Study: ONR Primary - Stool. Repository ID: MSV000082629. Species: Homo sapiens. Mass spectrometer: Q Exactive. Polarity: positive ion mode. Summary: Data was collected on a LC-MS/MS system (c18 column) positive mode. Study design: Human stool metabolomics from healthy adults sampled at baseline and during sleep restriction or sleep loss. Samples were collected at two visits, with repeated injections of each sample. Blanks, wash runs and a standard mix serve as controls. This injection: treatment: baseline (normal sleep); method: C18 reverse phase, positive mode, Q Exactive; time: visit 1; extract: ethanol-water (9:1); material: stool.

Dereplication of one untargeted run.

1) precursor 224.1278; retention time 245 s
* 224.1281 1000 = C12H18NO3+ (precursor)
* 196.0968 561 = C10H14NO3+ (C2H4 lost)
* 108.0807 470 = C7H10N+
* 109.0646 89 = C7H9O+
* 93.0696 83 = C7H9+
* 95.0491 81 = C6H7O+
* 99.0438 81 = C5H7O2+
* 107.0854 73 = C8H11+
* 137.0960 69 = C9H13O+ (C3H5NO2 lost)
* 81.0700 67 = C6H9+
* 69.0337 67 = C4H5O+
* 168.1019 64 = C9H14NO2+ (C3H4O lost)
* 163.1115 60 = C11H15O+ (CH3NO2 lost)
* 125.0960 60 = C8H13O+ (C4H5NO2 lost)
* 95.0855 59 = C7H11+
* 97.0647 58 = C6H9O+
* 205.1229 56
* 125.0595 55 = C7H9O2+ (C5H9NO lost)
-> The ion is C12H18NO3+.

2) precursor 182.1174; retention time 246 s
* 122.0963 1000 = C8H12N+ (C2H4O2 lost)
* 182.1178 362 = C10H16NO2+ (precursor)
* 123.0804 290 = C8H11O+ (C2H5NO lost)
* 99.0440 234 = C5H7O2+ (C5H9N lost)
* 165.0911 225 = C10H13O2+ (NH3 lost)
* 137.0958 215 = C9H13O+ (CH3NO lost)
* 93.0696 206 = C7H9+ (C3H7NO2 lost)
* 97.0647 202 = C6H9O+ (C4H7NO lost)
* 125.0597 189 = C7H9O2+ (C3H7N lost)
* 95.0491 176 = C6H7O+ (C4H9NO lost)
* 95.0854 174 = C7H11+ (C3H5NO2 lost)
* 121.1010 174 = C9H13+ (CH3NO2 lost)
* 136.0755 155 = C8H10NO+ (C2H6O lost)
* 121.0645 153 = C8H9O+ (C2H7NO lost)
* 164.0700 144
* 135.0802 130 = C9H11O+ (CH5NO lost)
* 81.0701 119 = C6H9+
* 149.0598 112
-> The ion is C10H16NO2+.

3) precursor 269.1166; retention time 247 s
* 175.0752 1000 = C11H11O2+ (C6H6O lost)
* 269.1157 565 = C17H17O3+ (precursor)
* 251.1064 418 = C17H15O2+ (H2O lost)
* 67.0545 174 = C5H7+
* 81.0699 173 = C6H9+
* 93.0699 159 = C7H9+
* 149.1322 127
* 107.0856 123 = C8H11+
* 121.0648 120 = C8H9O+
* 95.0855 95 = C7H11+
* 121.1011 91 = C9H13+
* 107.0490 85 = C7H7O+
* 111.0799 63 = C7H11O+
* 91.0539 62 = C7H7+
* 79.0540 62 = C6H7+
* 159.1159 60
* 131.0849 58 = C10H11+
* 97.0644 56 = C6H9O+
-> The ion is C17H17O3+.

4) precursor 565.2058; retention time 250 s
* 167.0701 1000 = C9H11O3+
* 133.0281 338 = C8H5O2+
* 191.0701 244 = C11H11O3+
* 181.0492 207 = C9H9O4+
* 151.0750 182 = C9H11O2+
* 165.0543 82 = C9H9O3+
* 137.0598 81 = C8H9O2+
* 329.1016 77 = C18H17O6+
* 131.0488 75 = C9H7O+
* 149.0600 73 = C9H9O2+
* 103.0540 68 = C8H7+
* 203.0705 66 = C12H11O3+
* 107.0490 62 = C7H7O+
* 161.0602 56 = C10H9O2+
* 119.0486 52 = C8H7O+
* 91.0544 50 = C7H7+
* 153.0539 49 = C8H9O3+
* 471.1232 48
-> The ion is C31H33O10+.

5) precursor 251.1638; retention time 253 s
* 251.1630 1000 = C15H23O3+ (precursor)
* 93.0698 674 = C7H9+
* 107.0852 564 = C8H11+
* 123.0803 512 = C8H11O+
* 233.1528 488 = C15H21O2+ (H2O lost)
* 95.0855 484 = C7H11+
* 109.0646 473 = C7H9O+
* 81.0699 458 = C6H9+
* 121.0646 400 = C8H9O+
* 135.0804 393 = C9H11O+
* 133.1012 390 = C10H13+
* 125.0597 386 = C7H9O2+
* 147.1168 376 = C11H15+
* 145.1013 371 = C11H13+
* 105.0699 360 = C8H9+
* 233.1172 347
* 121.1010 336 = C9H13+
* 151.1117 330 = C10H15O+
-> Ion C15H23O3+, likely [M+H]+ of C15H22O3; structure open.
Ranked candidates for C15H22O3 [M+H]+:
- 2-cis,4-trans-xanthoxin, CC(C=CC12OC1(C)CC(O)CC2(C)C)=CC=O 27%
- CC(C=CC1(O)C(C)=CC(O)CC1(C)C)=CC=O 7%
- other 66%

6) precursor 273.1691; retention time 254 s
* 125.0959 1000 = C8H13O+
* 97.1011 912 = C7H13+
* 189.1118 469 = C9H17O4+ (C5H8O lost)
* 107.0854 379 = C8H11+
* 135.0802 264 = C9H11O+
* 83.0855 240 = C6H11+
* 217.1431 236 = C11H21O4+ (C3H4O lost)
* 153.0907 217 = C9H13O2+
* 55.0546 204 = C4H7+
* 273.1690 180 = C14H25O5+ (precursor)
* 171.1015 149 = C9H15O3+
* 79.0543 143 = C6H7+
* 67.0544 140 = C5H7+
* 57.0339 120 = C3H5O+
* 81.0699 116 = C6H9+
* 93.0699 105 = C7H9+
* 143.1065 82 = C8H15O2+
* 69.0338 70 = C4H5O+
-> Ion C14H25O5+, likely [M+H]+ of C14H24O5; structure open.

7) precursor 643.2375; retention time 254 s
* 181.0493 1000 = C9H9O4+ (*C(=O)c1cc(OC)c(O)c(OC)c1)
* 191.0701 937 = C11H11O3+
* 167.0700 852 = C9H11O3+
* 417.1553 215 = C22H25O8+
* 173.0594 138 = C11H9O2+
* 131.0490 105 = C9H7O+
* 225.0755 96 = C11H13O5+ (*C(CO)C(=O)c1cc(OC)c(O)c(OC)c1)
* 233.0803 90 = C13H13O4+
* 235.0956 90 = C13H15O4+
* 219.1011 54 = C13H15O3+
* 207.0645 52 = C11H11O4+
* 263.0906 49 = C14H15O5+
* 193.0494 48
* 137.0596 45 = C8H9O2+
* 187.0755 45 = C12H11O2+
* 163.0753 43 = C10H11O2+
* 357.1372 43
* 208.0725 43
-> [M+H]+, C33H38O13, c1(C2OCC3C(c4cc(OC)c(O)c(OC)c4)OCC23)cc(OC)c(OC(CO)C(=O)c2cc(OC)c(O)c(OC)c2)c(OC)c1, HDPP-syringaresinol [level 2]

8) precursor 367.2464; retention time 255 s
* 367.2486 1000 = C21H35O5+ (precursor)
* 81.0700 793 = C6H9+
* 93.0698 726 = C7H9+
* 95.0855 655 = C7H11+
* 123.0800 616 = C8H11O+
* 349.1983 603
* 109.1009 590 = C8H13+
* 107.0855 546 = C8H11+
* 99.0803 341 = C6H11O+
* 119.0852 333 = C9H11+
* 105.0699 330 = C8H9+
* 137.0956 325 = C9H13O+
* 133.1014 324 = C10H13+
* 149.0959 324 = C10H13O+
* 109.0648 320 = C7H9O+
* 139.0754 319 = C8H11O2+
* 121.1011 319 = C9H13+
* 111.0806 318 = C7H11O+
-> The ion is C21H35O5+.
